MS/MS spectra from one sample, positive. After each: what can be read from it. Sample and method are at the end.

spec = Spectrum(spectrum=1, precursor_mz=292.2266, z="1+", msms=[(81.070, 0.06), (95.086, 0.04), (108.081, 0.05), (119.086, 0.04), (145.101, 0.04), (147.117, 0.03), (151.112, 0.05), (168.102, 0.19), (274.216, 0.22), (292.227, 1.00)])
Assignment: Ion formula C18H30NO2+; adduct and structure open. Confidence 0.97. RT = 239 s.
Assigned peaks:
81.070 = C6H9+
95.086 = C7H11+
108.081 = C7H10N+
119.086 = C9H11+
145.101 = C11H13+
147.117 = C11H15+
151.112 = C10H15O+
168.102 = C9H14NO2+
274.216 = C18H28NO+ (loss of H2O)
292.227 = C18H30NO2+ precursor

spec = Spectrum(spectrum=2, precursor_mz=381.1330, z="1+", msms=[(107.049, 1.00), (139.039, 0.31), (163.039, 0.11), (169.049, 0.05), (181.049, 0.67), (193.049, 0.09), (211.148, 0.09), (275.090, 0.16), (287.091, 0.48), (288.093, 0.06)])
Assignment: Ion C22H21O6+, likely [M+H]+ of C22H20O6; structure open. Likely class: Diarylheptanoids. Confidence 0.98. RT = 311 s.
Ranked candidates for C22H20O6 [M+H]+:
O=C(CCc1ccc(O)cc1)c1c(O)cc(O)c(Cc2ccccc2O)c1O (in silico) 0.17
CC(=O)c1c(O)c(Cc2ccccc2O)c(O)c(Cc2ccccc2O)c1O 0.04
none of these 0.79
Assigned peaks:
107.049 = C7H7O+
139.039 = C7H7O3+
163.039 = C9H7O3+
169.049 = C8H9O4+
181.049 = C9H9O4+
193.049 = C10H9O4+
287.091 = C16H15O5+ (loss of C6H6O)

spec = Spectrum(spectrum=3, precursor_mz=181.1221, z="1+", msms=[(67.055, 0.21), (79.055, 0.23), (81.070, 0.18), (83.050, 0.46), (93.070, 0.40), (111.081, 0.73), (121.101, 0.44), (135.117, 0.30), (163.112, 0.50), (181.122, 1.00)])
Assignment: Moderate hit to Dihydroactinidiolide, CC1(C)CCCC2(C)OC(=O)C=C12; C11H16O2 as [M+H]+. The formula is firmer than the structure. RT = 210 s.
Assigned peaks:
67.055 = C5H7+
79.055 = C6H7+
81.070 = C6H9+
93.070 = C7H9+ (loss of C4H8O2)
111.081 = C7H11O+ (loss of C4H6O)
121.101 = C9H13+ (loss of C2H4O2)
135.117 = C10H15+ (loss of CH2O2)
163.112 = C11H15O+ (loss of H2O)
181.122 = C11H17O2+ precursor

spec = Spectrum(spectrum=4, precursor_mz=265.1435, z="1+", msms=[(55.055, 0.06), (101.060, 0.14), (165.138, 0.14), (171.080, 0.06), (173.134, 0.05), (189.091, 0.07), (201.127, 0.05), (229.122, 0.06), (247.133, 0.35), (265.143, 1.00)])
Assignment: Ion formula C15H21O4+; adduct and structure open. Confidence 0.99. RT = 184 s.
Assigned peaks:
55.055 = C4H7+
101.060 = C5H9O2+
171.080 = C12H11O+ (loss of C3H10O3)
189.091 = C12H13O2+ (loss of C3H8O2)
247.133 = C15H19O3+ (loss of H2O)
265.143 = C15H21O4+ precursor

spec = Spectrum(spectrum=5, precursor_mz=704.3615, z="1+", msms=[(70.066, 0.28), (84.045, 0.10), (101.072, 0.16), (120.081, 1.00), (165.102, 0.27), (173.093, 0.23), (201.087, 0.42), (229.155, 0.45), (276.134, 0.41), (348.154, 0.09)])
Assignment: Ion formula C33H50N7O10+; adduct and structure open. Likely class: Polypeptides. Confidence 0.96. RT = 185 s.
Assigned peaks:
70.066 = C4H8N+
84.045 = C4H6NO+
101.072 = C4H9N2O+
120.081 = C8H10N+
165.102 = C9H13N2O+
173.093 = C7H13N2O3+
201.087 = C8H13N2O4+
229.155 = C11H21N2O3+
276.134 = C12H16N6O2+•

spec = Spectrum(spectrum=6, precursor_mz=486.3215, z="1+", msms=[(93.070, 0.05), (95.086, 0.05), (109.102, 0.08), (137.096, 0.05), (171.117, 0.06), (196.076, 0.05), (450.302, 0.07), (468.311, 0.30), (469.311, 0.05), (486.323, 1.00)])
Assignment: Best ion formula, uncertain: C29H44NO5+. Confidence 0.65. RT = 251 s.
Assigned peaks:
93.070 = C7H9+
95.086 = C7H11+
109.102 = C8H13+
137.096 = C9H13O+
171.117 = C13H15+
196.076 = C13H10NO+
450.302 = C29H40NO3+ (loss of 2 H2O)
468.311 = C29H42NO4+ (loss of H2O)
486.323 = C29H44NO5+ precursor

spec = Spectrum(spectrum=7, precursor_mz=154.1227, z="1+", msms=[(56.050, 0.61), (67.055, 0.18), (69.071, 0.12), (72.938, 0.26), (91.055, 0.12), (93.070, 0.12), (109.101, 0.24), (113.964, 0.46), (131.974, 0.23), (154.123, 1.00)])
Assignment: Ion formula C9H16NO+; adduct and structure open. Confidence 1.00. RT = 156 s.
Assigned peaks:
56.050 = C3H6N+ (loss of C6H10O)
67.055 = C5H7+ (loss of C4H9NO)
69.071 = C5H9+ (loss of C4H7NO)
91.055 = C7H7+ (loss of C2H9NO)
93.070 = C7H9+ (loss of C2H7NO)
109.101 = C8H13+ (loss of CH3NO)
154.123 = C9H16NO+ precursor

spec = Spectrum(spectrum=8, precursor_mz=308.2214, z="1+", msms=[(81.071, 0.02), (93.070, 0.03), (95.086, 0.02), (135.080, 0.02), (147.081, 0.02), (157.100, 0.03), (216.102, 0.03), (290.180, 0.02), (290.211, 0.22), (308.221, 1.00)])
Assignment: Ion formula C18H30NO3+; adduct and structure open. Confidence 0.95. RT = 238 s.
Assigned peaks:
81.071 = C6H9+
93.070 = C7H9+
95.086 = C7H11+
135.080 = C9H11O+
147.081 = C10H11O+
157.100 = C12H13+
290.211 = C18H28NO2+ (loss of H2O)
308.221 = C18H30NO3+ precursor

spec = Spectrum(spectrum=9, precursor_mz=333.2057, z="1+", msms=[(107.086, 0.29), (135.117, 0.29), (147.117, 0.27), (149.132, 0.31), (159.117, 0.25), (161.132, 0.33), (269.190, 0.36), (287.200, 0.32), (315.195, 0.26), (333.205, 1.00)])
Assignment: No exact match. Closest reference: a known compound, C=C1CCC2C(C)(C(=O)O)CCCC2(C)C1CCC(=CCO)CO ([M+H-H2O]+ 319.2268), shifted by +13.9793 (+O -H2). (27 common, 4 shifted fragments) Ion formula C20H29O4+. The formula is firmer than the structure. RT = 254 s.
Assigned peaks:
107.086 = C8H11+
135.117 = C10H15+
147.117 = C11H15+
149.132 = C11H17+
159.117 = C12H15+
161.132 = C12H17+
269.190 = C19H25O+ (loss of CH2O2 + H2O)
287.200 = C19H27O2+ (loss of CH2O2)
315.195 = C20H27O3+ (loss of H2O)
333.205 = C20H29O4+ precursor

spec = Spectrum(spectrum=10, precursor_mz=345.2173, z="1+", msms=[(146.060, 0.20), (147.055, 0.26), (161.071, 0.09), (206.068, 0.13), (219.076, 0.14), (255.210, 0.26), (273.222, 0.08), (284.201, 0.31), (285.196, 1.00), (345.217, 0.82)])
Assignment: Ion C20H29N2O3+, likely [M+H]+ of C20H28N2O3; structure open. Confidence 0.85. RT = 305 s.
Assigned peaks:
146.060 = C9H8NO+
147.055 = C8H7N2O+
161.071 = C9H9N2O+
206.068 = C10H10N2O3+•
219.076 = C11H11N2O3+
255.210 = C19H27+ (loss of CH2N2O3)
273.222 = C19H29O+ (loss of CN2O2)
284.201 = C19H26NO+ (loss of CH3NO2)
285.196 = C18H25N2O+ (loss of C2H4O2)
345.217 = C20H29N2O3+ precursor

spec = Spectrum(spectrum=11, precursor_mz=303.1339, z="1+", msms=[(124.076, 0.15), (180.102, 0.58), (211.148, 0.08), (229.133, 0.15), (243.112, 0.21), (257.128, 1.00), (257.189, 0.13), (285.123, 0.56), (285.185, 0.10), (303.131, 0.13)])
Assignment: Ion C16H19N2O4+, likely [M+H]+ of C16H18N2O4; structure open. Confidence 0.85. RT = 214 s.
Assigned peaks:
124.076 = C7H10NO+
180.102 = C10H14NO2+
229.133 = C14H17N2O+ (loss of C2H2O3)
257.128 = C15H17N2O2+ (loss of CH2O2)
285.123 = C16H17N2O3+ (loss of H2O)
303.131 = C16H19N2O4+ precursor

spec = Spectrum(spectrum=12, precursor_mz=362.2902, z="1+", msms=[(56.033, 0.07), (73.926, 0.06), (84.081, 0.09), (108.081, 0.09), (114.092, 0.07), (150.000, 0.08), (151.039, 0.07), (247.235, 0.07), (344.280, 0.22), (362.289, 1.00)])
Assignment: Best ion formula, uncertain: C19H40NO5+. Confidence 0.66. RT = 133 s.
Assigned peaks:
84.081 = C5H10N+
108.081 = C7H10N+
114.092 = C6H12NO+
344.280 = C19H38NO4+ (loss of H2O)
362.289 = C19H40NO5+ precursor

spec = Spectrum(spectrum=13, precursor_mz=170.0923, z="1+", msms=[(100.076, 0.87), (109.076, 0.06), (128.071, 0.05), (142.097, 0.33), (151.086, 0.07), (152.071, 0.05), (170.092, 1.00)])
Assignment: Ion C7H12N3O2+, likely [M+H]+ of C7H11N3O2; structure open. Confidence 0.94. RT = 24 s.
Ranked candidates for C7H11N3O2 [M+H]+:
5-ethyl-2-imino-5-methyl-1,3-diazinane-4,6-dione, CCC1(C)C(=O)NC(=N)NC1=O 0.25
none of these 0.75
Assigned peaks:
100.076 = C5H10NO+ (loss of C2H2N2O)
109.076 = C6H9N2+ (loss of CH3NO2)
128.071 = C6H10NO2+ (loss of CH2N2)
142.097 = C6H12N3O+ (loss of CO)
170.092 = C7H12N3O2+ precursor

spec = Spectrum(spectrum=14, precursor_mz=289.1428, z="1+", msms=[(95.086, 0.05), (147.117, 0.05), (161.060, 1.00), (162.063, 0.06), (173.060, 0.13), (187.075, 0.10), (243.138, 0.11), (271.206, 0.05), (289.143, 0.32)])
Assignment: Ion C17H21O4+, likely [M+H]+ of C17H20O4; structure open. Likely class: Prenol lipids. Confidence 0.96. RT = 260 s.
Ranked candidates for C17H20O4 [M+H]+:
CC1(C(=O)O)CCCC2(C)c3ccc(O)cc3C(=O)CC12 0.44
none of these 0.56
Assigned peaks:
95.086 = C7H11+
147.117 = C11H15+
161.060 = C10H9O2+
173.060 = C11H9O2+
187.075 = C12H11O2+
243.138 = C16H19O2+ (loss of CH2O2)
289.143 = C17H21O4+ precursor

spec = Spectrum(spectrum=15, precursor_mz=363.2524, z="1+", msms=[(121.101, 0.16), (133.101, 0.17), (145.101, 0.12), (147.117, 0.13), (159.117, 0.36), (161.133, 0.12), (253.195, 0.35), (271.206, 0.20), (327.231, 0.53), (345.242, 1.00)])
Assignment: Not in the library, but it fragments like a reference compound (COC(=O)CCC(C)C1CCC2C3CC(=O)C4CC(O)CCC4(C)C3CCC12C) offset by -42.0470 = -C3H6. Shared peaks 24, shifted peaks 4. That gives C22H34O4 ([M+H]+). The scaffold is a hypothesis. RT = 274 s.
Assigned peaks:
121.101 = C9H13+
133.101 = C10H13+
145.101 = C11H13+
147.117 = C11H15+
159.117 = C12H15+
161.133 = C12H17+
327.231 = C22H31O2+ (loss of 2 H2O)
345.242 = C22H33O3+ (loss of H2O)

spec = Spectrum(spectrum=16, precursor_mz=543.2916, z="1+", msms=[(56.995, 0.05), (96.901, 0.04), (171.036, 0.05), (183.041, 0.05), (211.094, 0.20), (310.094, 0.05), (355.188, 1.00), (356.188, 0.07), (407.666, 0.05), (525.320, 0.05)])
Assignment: Ion C29H44NaO8+, likely [M+Na]+ of C29H44O8; structure open. Confidence 0.97. RT = 313 s.
Assigned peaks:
56.995 = H2NaO2+
211.094 = C9H16NaO4+
355.188 = C20H28NaO4+

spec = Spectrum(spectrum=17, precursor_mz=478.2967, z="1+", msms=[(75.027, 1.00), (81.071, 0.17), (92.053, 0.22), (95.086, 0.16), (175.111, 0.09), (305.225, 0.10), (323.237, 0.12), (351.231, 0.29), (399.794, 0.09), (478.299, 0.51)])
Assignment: Ion C27H44NO4S+, likely [M+H]+ of C27H43NO4S; structure open. Likely class: Steroids and steroid derivatives. Confidence 0.91. RT = 278 s.
Ranked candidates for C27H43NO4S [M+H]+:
CSCCNC(=O)CCC(C)C1CCC2C3C(=O)CC4CC(O)CCC4(C)C3CC(=O)C12C (in silico) 0.19
none of these 0.81
Assigned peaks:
75.027 = C3H7S+
81.071 = C6H9+
92.053 = C3H10NS+
95.086 = C7H11+
175.111 = C12H15O+
323.237 = C23H31O+
478.299 = C27H44NO4S+ precursor

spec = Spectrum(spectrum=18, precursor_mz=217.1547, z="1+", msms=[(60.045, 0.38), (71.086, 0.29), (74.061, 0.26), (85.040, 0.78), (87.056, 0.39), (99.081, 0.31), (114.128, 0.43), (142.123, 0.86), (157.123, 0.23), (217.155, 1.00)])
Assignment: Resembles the [M+NH4]+ spectrum of prima-1 (O=C1C2CCN(CC2)C1(CO)CO, m/z 203.1390); the precursor differs by +CH2. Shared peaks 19, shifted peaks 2. So [M+NH4]+ of C10H17NO3. Reads as one more CH2 (methylated form or homolog). The formula is firmer than the structure. RT = 178 s.
Assigned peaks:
60.045 = C2H6NO+
71.086 = C5H11+
74.061 = C3H8NO+
85.040 = C3H5N2O+
87.056 = C3H7N2O+
99.081 = C6H11O+
114.128 = C7H16N+
142.123 = C8H16NO+ (loss of C2H5NO2)
157.123 = C9H17O2+ (loss of CH4N2O)
217.155 = C10H21N2O3+ precursor

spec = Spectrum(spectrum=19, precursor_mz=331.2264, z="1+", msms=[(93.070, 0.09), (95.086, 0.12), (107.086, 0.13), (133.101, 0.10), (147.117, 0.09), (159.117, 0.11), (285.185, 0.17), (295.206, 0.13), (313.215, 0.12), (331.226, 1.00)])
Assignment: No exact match. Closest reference: Gitoxigenin, CC12CCC(O)CC1CCC1C2CCC2(C)C(C3=CC(=O)OC3)C(O)CC12O ([M+H-H2O]+ 373.2373), shifted by -42.0106 (-C2H2O). (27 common, 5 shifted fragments) That gives C21H31O3+. The formula is firmer than the structure. RT = 268 s.
Assigned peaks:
93.070 = C7H9+
95.086 = C7H11+
107.086 = C8H11+
133.101 = C10H13+
147.117 = C11H15+
159.117 = C12H15+
295.206 = C21H27O+ (loss of 2 H2O)
331.226 = C21H31O3+ precursor

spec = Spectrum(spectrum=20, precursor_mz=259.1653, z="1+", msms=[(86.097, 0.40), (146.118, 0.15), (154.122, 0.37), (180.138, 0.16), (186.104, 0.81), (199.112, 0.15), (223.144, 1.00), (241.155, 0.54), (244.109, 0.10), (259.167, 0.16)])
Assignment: Ion formula C12H23N2O4+; adduct and structure open. Confidence 0.99. RT = 186 s.
Assigned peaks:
86.097 = C5H12N+
146.118 = C7H16NO2+
154.122 = C9H16NO+
180.138 = C11H18NO+ (loss of CH5NO3)
223.144 = C12H19N2O2+ (loss of 2 H2O)
241.155 = C12H21N2O3+ (loss of H2O)
259.167 = C12H23N2O4+ precursor

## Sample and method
Sample origin: Rattus norvegicus
Mass spectrometer: Q Exactive
Time: time point 2
Extract: methanol-water methanol-water (1:1)
Treatment: prebiotic diet (GOS and polydextrose)
Material: feces
Strain: Sprague Dawley
Method: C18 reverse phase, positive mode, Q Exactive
Latitude and longitude as deposited: 42.06 N, 87.67 W
Dataset: ONR Primary - Stool and Plasma
Keywords: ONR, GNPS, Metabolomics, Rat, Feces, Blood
